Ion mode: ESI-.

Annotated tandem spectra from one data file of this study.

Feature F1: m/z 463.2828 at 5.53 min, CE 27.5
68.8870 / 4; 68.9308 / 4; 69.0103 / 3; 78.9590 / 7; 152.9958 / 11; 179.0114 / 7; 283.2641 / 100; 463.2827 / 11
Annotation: Ion C23H44O7P-, likely [M-H]- of C23H45O7P; structure open. Confidence 0.95.
Annotated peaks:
  78.9590 = O3P-
  179.0114 = C5H8O5P-
  283.2641 = C18H35O2- (loss of C5H9O5P)
  463.2827 = C23H44O7P- precursor

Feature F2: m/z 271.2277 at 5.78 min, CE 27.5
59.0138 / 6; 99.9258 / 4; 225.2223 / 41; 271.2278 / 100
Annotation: Ion formula C16H31O3-; adduct and structure open. Confidence 0.99.
Annotated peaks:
  59.0138 = C2H3O2-
  225.2223 = C15H29O- (loss of CH2O2)
  271.2278 = C16H31O3- precursor

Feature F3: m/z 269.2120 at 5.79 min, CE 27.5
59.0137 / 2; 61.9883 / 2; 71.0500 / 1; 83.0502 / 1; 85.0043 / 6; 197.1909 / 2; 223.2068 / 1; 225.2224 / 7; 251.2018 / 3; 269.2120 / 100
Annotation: Ion formula C16H29O3-; adduct and structure open. Confidence 0.99.
Annotated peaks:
  59.0137 = C2H3O2-
  71.0500 = C4H7O- (loss of C12H22O2)
  83.0502 = C5H7O- (loss of C11H22O2)
  197.1909 = C13H25O- (loss of C3H4O2)
  223.2068 = C15H27O- (loss of CH2O2)
  225.2224 = C15H29O- (loss of CO2)
  251.2018 = C16H27O2- (loss of H2O)
  269.2120 = C16H29O3- precursor

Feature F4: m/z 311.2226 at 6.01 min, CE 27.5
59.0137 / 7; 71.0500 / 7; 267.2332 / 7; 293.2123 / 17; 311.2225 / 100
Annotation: Ion formula C18H31O4-; adduct and structure open. Class: Fatty Acyls. Confidence 1.00.
Annotated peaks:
  59.0137 = C2H3O2-
  71.0500 = C4H7O-
  267.2332 = C17H31O2- (loss of CO2)
  293.2123 = C18H29O3- (loss of H2O)
  311.2225 = C18H31O4- precursor

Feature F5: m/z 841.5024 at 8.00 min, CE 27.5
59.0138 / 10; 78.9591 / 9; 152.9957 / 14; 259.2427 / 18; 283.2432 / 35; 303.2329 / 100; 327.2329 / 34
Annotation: Fragments are those of a phosphatidylglycerol (or its isomer BMP). Mass fits PG 20:4_22:6, C48H75O10P, as [M-H]-.
Annotated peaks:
  59.0138 = C2H3O2-
  78.9591 = O3P-
  259.2427 = C19H31-
  283.2432 = C21H31-
  303.2329 = C20H31O2-
  327.2329 = C22H31O2-
